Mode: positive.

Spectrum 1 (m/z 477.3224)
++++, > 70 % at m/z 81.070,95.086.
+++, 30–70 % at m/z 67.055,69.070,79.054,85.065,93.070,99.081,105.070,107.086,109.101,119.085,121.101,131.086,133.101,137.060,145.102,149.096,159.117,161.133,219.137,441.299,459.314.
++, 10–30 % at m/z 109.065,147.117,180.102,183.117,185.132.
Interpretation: Composition C28H45O6+; not identified further. Observed at 4.5 min.
Peak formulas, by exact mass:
  441.299 = C28H41O4+
  219.137 = C14H19O2+
  185.132 = C14H17+
  183.117 = C14H15+
  161.133 = C12H17+
  159.117 = C12H15+
  149.096 = C10H13O+
  147.117 = C11H15+
  145.102 = C11H13+
  137.060 = C8H9O2+
  133.101 = C10H13+
  131.086 = C10H11+
  121.101 = C9H13+
  119.085 = C9H11+
  109.101 = C8H13+
  109.065 = C7H9O+
  107.086 = C8H11+
  105.070 = C8H9+
  99.081 = C6H11O+
  95.086 = C7H11+
  93.070 = C7H9+
  85.065 = C5H9O+
  81.070 = C6H9+
  79.054 = C6H7+
  69.070 = C5H9+
  67.055 = C5H7+

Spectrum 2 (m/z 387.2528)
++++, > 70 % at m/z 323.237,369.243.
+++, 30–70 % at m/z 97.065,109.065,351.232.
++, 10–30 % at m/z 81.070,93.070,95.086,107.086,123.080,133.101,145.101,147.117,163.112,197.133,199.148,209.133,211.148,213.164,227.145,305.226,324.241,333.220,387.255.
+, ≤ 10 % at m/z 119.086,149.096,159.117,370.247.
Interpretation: Ion C24H35O4+, likely [M+H]+ of C24H34O4; structure open. Observed at 4.4 min.
Ranked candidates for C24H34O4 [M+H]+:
  3,12-Dioxochol-4-en-24-oic Acid, CC(CCC(=O)O)C1CCC2C3CCC4=CC(=O)CCC4(C)C3CC(=O)C12C 40%
  CC12CCC(=O)C=C1CCC1C2CCC2(C)C1C1CCC1C2(O)CCC(=O)O 3%
  other 57%
Peak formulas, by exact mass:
  387.255 = C24H35O4+ precursor
  369.243 = C24H33O3+
  351.232 = C24H31O2+
  333.220 = C24H29O+
  323.237 = C23H31O+
  305.226 = C23H29+
  213.164 = C16H21+
  211.148 = C16H19+
  209.133 = C16H17+
  199.148 = C15H19+
  197.133 = C15H17+
  163.112 = C11H15O+
  159.117 = C12H15+
  149.096 = C10H13O+
  147.117 = C11H15+
  145.101 = C11H13+
  133.101 = C10H13+
  123.080 = C8H11O+
  119.086 = C9H11+
  109.065 = C7H9O+
  107.086 = C8H11+
  97.065 = C6H9O+
  95.086 = C7H11+
  93.070 = C7H9+
  81.070 = C6H9+

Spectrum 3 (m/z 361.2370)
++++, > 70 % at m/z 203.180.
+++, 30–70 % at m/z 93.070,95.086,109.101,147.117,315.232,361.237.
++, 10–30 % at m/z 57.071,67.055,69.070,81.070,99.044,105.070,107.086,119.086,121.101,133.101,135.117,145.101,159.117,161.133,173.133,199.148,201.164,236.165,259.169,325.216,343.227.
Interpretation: Composition C22H33O4+; not identified further. Observed at 4.5 min.
Peak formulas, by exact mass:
  361.237 = C22H33O4+ precursor
  343.227 = C22H31O3+
  325.216 = C22H29O2+
  315.232 = C21H31O2+
  259.169 = C17H23O2+
  203.180 = C15H23+
  201.164 = C15H21+
  199.148 = C15H19+
  173.133 = C13H17+
  161.133 = C12H17+
  159.117 = C12H15+
  147.117 = C11H15+
  145.101 = C11H13+
  135.117 = C10H15+
  133.101 = C10H13+
  121.101 = C9H13+
  119.086 = C9H11+
  109.101 = C8H13+
  107.086 = C8H11+
  105.070 = C8H9+
  99.044 = C5H7O2+
  95.086 = C7H11+
  93.070 = C7H9+
  81.070 = C6H9+
  69.070 = C5H9+
  67.055 = C5H7+
  57.071 = C4H9+

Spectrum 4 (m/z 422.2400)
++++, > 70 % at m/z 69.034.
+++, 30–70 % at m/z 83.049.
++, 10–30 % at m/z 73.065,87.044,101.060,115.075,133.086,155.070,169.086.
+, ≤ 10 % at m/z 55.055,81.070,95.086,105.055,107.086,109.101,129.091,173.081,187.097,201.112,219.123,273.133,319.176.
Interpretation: Ion C19H36NO9+, likely [M+NH4]+ of C19H32O9; structure open. Observed at 4.4 min.
Peak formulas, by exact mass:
  219.123 = C10H19O5+
  187.097 = C9H15O4+
  173.081 = C8H13O4+
  169.086 = C9H13O3+
  155.070 = C8H11O3+
  133.086 = C6H13O3+
  115.075 = C6H11O2+
  101.060 = C5H9O2+
  87.044 = C4H7O2+
  83.049 = C5H7O+
  73.065 = C4H9O+
  69.034 = C4H5O+
  55.055 = C4H7+

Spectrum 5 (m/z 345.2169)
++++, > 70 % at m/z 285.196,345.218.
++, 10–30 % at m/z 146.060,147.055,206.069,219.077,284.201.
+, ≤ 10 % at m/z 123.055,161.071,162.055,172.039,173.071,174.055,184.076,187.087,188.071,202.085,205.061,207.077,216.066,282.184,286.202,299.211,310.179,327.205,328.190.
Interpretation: Ion C20H29N2O3+, likely [M+H]+ of C20H28N2O3; structure open. Observed at 4.4 min.
Peak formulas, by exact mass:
  345.218 = C20H29N2O3+ precursor
  285.196 = C18H25N2O+
  284.201 = C19H26NO+
  219.077 = C11H11N2O3+
  216.066 = C12H10NO3+
  207.077 = C10H11N2O3+
  206.069 = C10H10N2O3+•
  205.061 = C10H9N2O3+
  172.039 = C10H6NO2+
  162.055 = C9H8NO2+
  161.071 = C9H9N2O+
  147.055 = C8H7N2O+
  146.060 = C9H8NO+

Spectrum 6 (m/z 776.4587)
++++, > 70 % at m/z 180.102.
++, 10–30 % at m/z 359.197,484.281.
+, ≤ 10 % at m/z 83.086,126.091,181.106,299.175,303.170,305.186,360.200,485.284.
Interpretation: Unassigned. Observed at 4.5 min.

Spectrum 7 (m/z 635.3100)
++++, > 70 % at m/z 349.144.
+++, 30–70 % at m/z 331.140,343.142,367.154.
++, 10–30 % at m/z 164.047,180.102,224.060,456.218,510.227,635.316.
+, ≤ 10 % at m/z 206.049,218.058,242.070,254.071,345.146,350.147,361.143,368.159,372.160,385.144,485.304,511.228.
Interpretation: Unknown. Observed at 4.5 min.

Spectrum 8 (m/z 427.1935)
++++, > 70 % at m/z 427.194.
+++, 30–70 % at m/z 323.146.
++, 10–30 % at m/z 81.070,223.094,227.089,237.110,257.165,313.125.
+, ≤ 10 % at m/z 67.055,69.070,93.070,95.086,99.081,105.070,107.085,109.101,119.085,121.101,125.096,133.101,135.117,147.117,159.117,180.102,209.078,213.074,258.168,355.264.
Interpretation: Ion C19H32NaO9+, likely [M+Na]+ of C19H32O9; structure open. This ion alone may not settle the call. Observed at 4.4 min.
Peak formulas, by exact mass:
  427.194 = C19H32NaO9+ precursor
  323.146 = C15H24NaO6+
  313.125 = C13H22NaO7+
  237.110 = C11H18NaO4+
  227.089 = C9H16NaO5+
  223.094 = C10H16NaO4+
  213.074 = C8H14NaO5+
  209.078 = C9H14NaO4+
  159.117 = C12H15+
  147.117 = C11H15+
  135.117 = C10H15+
  133.101 = C10H13+
  125.096 = C8H13O+
  121.101 = C9H13+
  119.085 = C9H11+
  109.101 = C8H13+
  107.085 = C8H11+
  105.070 = C8H9+
  99.081 = C6H11O+
  95.086 = C7H11+
  93.070 = C7H9+
  81.070 = C6H9+
  69.070 = C5H9+
  67.055 = C5H7+

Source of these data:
Source: Homo sapiens
MS platform: Q Exactive
Study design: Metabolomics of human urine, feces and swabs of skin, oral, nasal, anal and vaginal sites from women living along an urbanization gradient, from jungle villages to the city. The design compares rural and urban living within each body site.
This injection: clinical group: healthy; extract: ethanol-water (9:1); material: feces; method: C18 positive ESI, Q Exactive
Project: Amerindians UrbanizationGradient
